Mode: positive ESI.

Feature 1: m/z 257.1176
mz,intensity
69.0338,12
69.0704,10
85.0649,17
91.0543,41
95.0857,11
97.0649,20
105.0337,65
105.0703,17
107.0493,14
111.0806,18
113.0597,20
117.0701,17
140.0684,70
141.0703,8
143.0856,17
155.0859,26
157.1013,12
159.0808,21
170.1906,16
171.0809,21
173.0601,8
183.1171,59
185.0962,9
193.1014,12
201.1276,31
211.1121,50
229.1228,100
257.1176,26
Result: Composition C16H17O3+; not identified further. Confidence 0.99. Retention time: 263 s.
Annotated peaks: 69.0338: C4H5O+ loss of C12H12O2; 69.0704: C5H9+ loss of C11H8O3; 85.0649: C5H9O+ loss of C11H8O2; 91.0543: C7H7+ loss of C9H10O3; 95.0857: C7H11+ loss of C9H6O3; 97.0649: C6H9O+ loss of C10H8O2; 105.0337: C7H5O+ loss of C9H12O2; 105.0703: C8H9+ loss of C8H8O3; 107.0493: C7H7O+ loss of C9H10O2; 111.0806: C7H11O+ loss of C9H6O2; 113.0597: C6H9O2+ loss of C10H8O; 117.0701: C9H9+ loss of C7H8O3; 143.0856: C11H11+ loss of C5H6O3; 155.0859: C12H11+ loss of C4H6O3; 157.1013: C12H13+ loss of C4H4O3; 159.0808: C11H11O+ loss of C5H6O2; 171.0809: C12H11O+ loss of C4H6O2; 173.0601: C11H9O2+ loss of C5H8O; 183.1171: C14H15+ loss of C2H2O3; 185.0962: C13H13O+ loss of C3H4O2; 193.1014: C15H13+ loss of CH2O2 + H2O; 201.1276: C14H17O+ loss of C2O2; 211.1121: C15H15O+ loss of CH2O2; 229.1228: C15H17O2+ loss of CO; 257.1176: precursor

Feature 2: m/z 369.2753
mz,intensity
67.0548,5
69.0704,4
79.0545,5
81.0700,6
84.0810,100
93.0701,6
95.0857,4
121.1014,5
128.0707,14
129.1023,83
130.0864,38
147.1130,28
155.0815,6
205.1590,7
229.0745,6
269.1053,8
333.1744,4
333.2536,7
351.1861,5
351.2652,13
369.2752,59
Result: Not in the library, but it fragments like FA 14:3 amide of lysine offset by +18.0106 = +H2O. That gives C20H37N2O4+. Most simply water added: a hydrated form, or a less dehydrated ion of the same compound, position undetermined. Treat the relationship as a lead only. Retention time: 264 s.
Annotated peaks: 67.0548: C5H7+; 69.0704: C5H9+; 79.0545: C6H7+; 81.0700: C6H9+; 84.0810: C5H10N+; 93.0701: C7H9+; 95.0857: C7H11+; 121.1014: C9H13+; 128.0707: C6H10NO2+; 129.1023: C6H13N2O+; 130.0864: C6H12NO2+; 147.1130: C6H15N2O2+; 205.1590: C14H21O+ loss of C6H16N2O3; 333.2536: C20H33N2O2+ loss of 2 H2O; 351.2652: C20H35N2O3+ loss of H2O; 369.2752: precursor

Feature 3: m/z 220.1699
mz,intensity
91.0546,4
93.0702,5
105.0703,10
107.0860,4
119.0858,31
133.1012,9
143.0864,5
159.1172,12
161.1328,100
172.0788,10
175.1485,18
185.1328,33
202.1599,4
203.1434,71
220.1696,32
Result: Composition C14H22NO+; not identified further. Confidence 0.97. Retention time: 264 s.
Annotated peaks: 91.0546: C7H7+ loss of C7H15NO; 93.0702: C7H9+ loss of C7H13NO; 105.0703: C8H9+ loss of C6H13NO; 107.0860: C8H11+ loss of C6H11NO; 119.0858: C9H11+ loss of C5H11NO; 133.1012: C10H13+ loss of C4H9NO; 143.0864: C11H11+ loss of C3H11NO; 159.1172: C12H15+ loss of C2H7NO; 161.1328: C12H17+ loss of C2H5NO; 175.1485: C13H19+ loss of CH3NO; 185.1328: C14H17+ loss of H2O + NH3; 202.1599: C14H20N+ loss of H2O; 203.1434: C14H19O+ loss of NH3; 220.1696: precursor

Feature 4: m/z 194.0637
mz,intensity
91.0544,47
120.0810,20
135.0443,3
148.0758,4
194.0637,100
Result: Composition C10H12NOS+; not identified further. Confidence 0.98. Retention time: 266 s.
Annotated peaks: 91.0544: C7H7+ loss of C3H5NOS; 120.0810: C8H10N+ loss of C2H2OS; 148.0758: C9H10NO+ loss of CH2S; 194.0637: precursor

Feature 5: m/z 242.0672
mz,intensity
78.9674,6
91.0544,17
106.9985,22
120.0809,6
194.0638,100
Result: Ion C11H16NOS2+, likely [M+H]+ of C11H15NOS2; structure open. Class: Benzene and substituted derivatives. Confidence 0.98. Retention time: 266 s.
Annotated peaks: 78.9674: CH3S2+ loss of C10H13NO; 91.0544: C7H7+ loss of C4H9NOS2; 106.9985: C3H7S2+ loss of C8H9NO; 120.0809: C8H10N+ loss of C3H6OS2; 194.0638: C10H12NOS+ loss of CH4S
Ranked candidates for C11H15NOS2 [M+H]+: CSSCCNC(=O)Cc1ccccc1 (in silico) (21%); something else (79%)

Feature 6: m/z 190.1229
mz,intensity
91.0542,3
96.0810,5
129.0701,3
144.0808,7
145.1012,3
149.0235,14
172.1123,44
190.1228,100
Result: Ion C12H16NO+, likely [M+H]+ of C12H15NO; structure open. Confidence 0.92. Retention time: 267 s.
Annotated peaks: 91.0542: C7H7+ loss of C5H9NO; 96.0810: C6H10N+ loss of C6H6O; 129.0701: C10H9+ loss of C2H7NO; 144.0808: C10H10N+ loss of C2H6O; 145.1012: C11H13+ loss of CH3NO; 172.1123: C12H14N+ loss of H2O; 190.1228: precursor
Ranked candidates for C12H15NO [M+H]+: 2-amino-1,2,3,3a,4,5-hexahydroacenaphthylen-1-ol, NC1C(O)c2cccc3c2C1CCC3 (5%); phenyl(piperidin-4-yl)methanone, O=C(c1ccccc1)C1CCNCC1 (4%); 3-(1H-indol-3-yl)butan-1-ol, CC(CCO)c1c[nH]c2ccccc12 (3%); something else (88%)

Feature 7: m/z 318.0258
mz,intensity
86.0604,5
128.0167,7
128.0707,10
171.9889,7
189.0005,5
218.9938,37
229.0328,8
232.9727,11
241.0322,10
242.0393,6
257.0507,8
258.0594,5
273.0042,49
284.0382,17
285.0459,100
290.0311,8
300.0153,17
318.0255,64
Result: Tentative composition C15H12NO3S2+. Confidence 0.66. Retention time: 268 s.
Annotated peaks: 128.0167: C5H6NOS+ loss of C10H6O2S; 171.9889: C6H6NOS2+ loss of C9H6O2; 218.9938: C11H7OS2+ loss of C4H5NO2; 229.0328: C13H9O2S+ loss of C2H3NOS; 241.0322: C14H9O2S+ loss of CH3NOS; 258.0594: C14H12NO2S+ loss of COS; 273.0042: C14H9O2S2+ loss of CH3NO; 284.0382: C15H10NO3S+ loss of H2S; 285.0459: C15H11NO3S+•; 290.0311: C14H12NO2S2+ loss of CO; 300.0153: C15H10NO2S2+ loss of H2O; 318.0255: precursor

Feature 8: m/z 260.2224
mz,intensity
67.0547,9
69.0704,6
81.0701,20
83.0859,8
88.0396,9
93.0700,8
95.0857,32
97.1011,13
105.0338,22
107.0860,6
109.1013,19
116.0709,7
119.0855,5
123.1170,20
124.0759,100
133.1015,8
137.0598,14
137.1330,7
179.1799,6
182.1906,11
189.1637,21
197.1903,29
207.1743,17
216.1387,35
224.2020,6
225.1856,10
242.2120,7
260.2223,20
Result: Composition C14H30NO3+; not identified further. Confidence 0.99. Retention time: 268 s.
Annotated peaks: 67.0547: C5H7+ loss of C9H23NO3; 69.0704: C5H9+ loss of C9H21NO3; 81.0701: C6H9+ loss of C8H21NO3; 83.0859: C6H11+ loss of C8H19NO3; 88.0396: C3H6NO2+ loss of C11H24O; 93.0700: C7H9+ loss of C7H21NO3; 95.0857: C7H11+ loss of C7H19NO3; 97.1011: C7H13+ loss of C7H17NO3; 107.0860: C8H11+ loss of C6H19NO3; 109.1013: C8H13+ loss of C6H17NO3; 116.0709: C5H10NO2+ loss of C9H20O; 119.0855: C9H11+ loss of C5H19NO3; 123.1170: C9H15+ loss of C5H15NO3; 124.0759: C7H10NO+ loss of C7H20O2; 133.1015: C10H13+ loss of C4H17NO3; 137.1330: C10H17+ loss of C4H13NO3; 179.1799: C13H23+ loss of CH7NO3; 182.1906: C12H24N+ loss of C2H6O3; 189.1637: C14H21+ loss of H9NO3; 197.1903: C13H25O+ loss of CH5NO2; 207.1743: C14H23O+ loss of 2 H2O + NH3; 224.2020: C14H26NO+ loss of 2 H2O; 225.1856: C14H25O2+ loss of H2O + NH3; 242.2120: C14H28NO2+ loss of H2O; 260.2223: precursor

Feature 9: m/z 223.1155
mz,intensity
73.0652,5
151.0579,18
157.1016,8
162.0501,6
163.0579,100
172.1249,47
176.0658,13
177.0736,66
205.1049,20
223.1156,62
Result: Composition C13H19OS+; not identified further. Class: Thiophenols. Confidence 1.00. Retention time: 269 s.
Annotated peaks: 73.0652: C4H9O+ loss of C9H10S; 151.0579: C9H11S+ loss of C4H8O; 157.1016: C12H13+ loss of CH6OS; 163.0579: C10H11S+ loss of C3H8O; 172.1249: C13H16+•; 176.0658: C11H12S+•; 177.0736: C11H13S+ loss of C2H6O; 205.1049: C13H17S+ loss of H2O; 223.1156: precursor

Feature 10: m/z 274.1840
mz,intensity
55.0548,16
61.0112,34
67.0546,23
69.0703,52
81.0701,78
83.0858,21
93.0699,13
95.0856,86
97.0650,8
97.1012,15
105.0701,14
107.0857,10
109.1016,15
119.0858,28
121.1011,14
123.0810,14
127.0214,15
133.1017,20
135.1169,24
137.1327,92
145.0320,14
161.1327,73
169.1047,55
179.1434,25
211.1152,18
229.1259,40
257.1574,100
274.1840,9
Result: Composition C14H28NO2S+; not identified further. Confidence 0.96. Retention time: 270 s.
Annotated peaks: 55.0548: C4H7+; 61.0112: C2H5S+; 67.0546: C5H7+; 69.0703: C5H9+; 81.0701: C6H9+ loss of C8H19NO2S; 83.0858: C6H11+ loss of C8H17NO2S; 93.0699: C7H9+ loss of C7H19NO2S; 95.0856: C7H11+ loss of C7H17NO2S; 97.0650: C6H9O+ loss of C8H19NOS; 97.1012: C7H13+ loss of C7H15NO2S; 105.0701: C8H9+ loss of C6H19NO2S; 107.0857: C8H11+ loss of C6H17NO2S; 109.1016: C8H13+ loss of C6H15NO2S; 119.0858: C9H11+ loss of C5H17NO2S; 121.1011: C9H13+ loss of C5H15NO2S; 123.0810: C8H11O+ loss of C6H17NOS; 127.0214: C6H7OS+ loss of C8H21NO; 133.1017: C10H13+ loss of C4H15NO2S; 135.1169: C10H15+ loss of C4H13NO2S; 137.1327: C10H17+ loss of C4H11NO2S; 145.0320: C6H9O2S+ loss of C8H19N; 161.1327: C12H17+ loss of C2H11NO2S; 169.1047: C10H17S+ loss of C4H11NO2; 179.1434: C12H19O+ loss of C2H9NOS; 211.1152: C12H19OS+ loss of C2H9NO; 229.1259: C12H21O2S+ loss of C2H7N; 257.1574: C14H25O2S+ loss of NH3; 274.1840: precursor

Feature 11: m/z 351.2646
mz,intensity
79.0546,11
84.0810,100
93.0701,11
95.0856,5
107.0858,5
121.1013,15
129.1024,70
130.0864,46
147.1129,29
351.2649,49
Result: Ion C20H35N2O3+, likely [M+H]+ of C20H34N2O3; structure open. Class: Fatty Acyls. Confidence 0.95. Retention time: 271 s.
Annotated peaks: 79.0546: C6H7+; 84.0810: C5H10N+; 93.0701: C7H9+; 95.0856: C7H11+; 107.0858: C8H11+; 121.1013: C9H13+; 129.1024: C6H13N2O+; 130.0864: C6H12NO2+; 147.1129: C6H15N2O2+; 351.2649: precursor

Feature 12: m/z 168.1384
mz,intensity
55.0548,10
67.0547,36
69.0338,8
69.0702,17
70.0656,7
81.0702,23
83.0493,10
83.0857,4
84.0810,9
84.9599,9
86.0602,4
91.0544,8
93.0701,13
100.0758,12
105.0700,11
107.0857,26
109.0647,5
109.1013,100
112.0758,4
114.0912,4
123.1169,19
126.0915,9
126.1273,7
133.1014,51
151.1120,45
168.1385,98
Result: Level 3: related to the [M+H-H2O]+ ion of 3-hydroxy-4-decenoic acid, CCCCCC=CC(O)CC(=O)O, with +HN -O (-0.9840 Da). That gives C10H18NO+. Likely change: O replaced by NH (such as acid to amide). The formula is firmer than the structure. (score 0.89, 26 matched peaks). Retention time: 272 s.
Annotated peaks: 55.0548: C4H7+ loss of C6H11NO; 67.0547: C5H7+ loss of C5H11NO; 69.0338: C4H5O+ loss of C6H13N; 69.0702: C5H9+ loss of C5H9NO; 70.0656: C4H8N+ loss of C6H10O; 81.0702: C6H9+ loss of C4H9NO; 83.0493: C5H7O+ loss of C5H11N; 83.0857: C6H11+ loss of C4H7NO; 84.0810: C5H10N+ loss of C5H8O; 91.0544: C7H7+ loss of C3H11NO; 93.0701: C7H9+ loss of C3H9NO; 100.0758: C5H10NO+ loss of C5H8; 105.0700: C8H9+ loss of C2H9NO; 107.0857: C8H11+ loss of C2H7NO; 109.0647: C7H9O+ loss of C3H9N; 109.1013: C8H13+ loss of C2H5NO; 112.0758: C6H10NO+ loss of C4H8; 123.1169: C9H15+ loss of CH3NO; 126.0915: C7H12NO+ loss of C3H6; 133.1014: C10H13+ loss of H2O + NH3; 151.1120: C10H15O+ loss of NH3; 168.1385: precursor

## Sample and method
Study organism: Bacteria
Instrument: Q Exactive
Run details: treatment: iron added; strain: JB182
Project: Cheese culture extracts 20190516
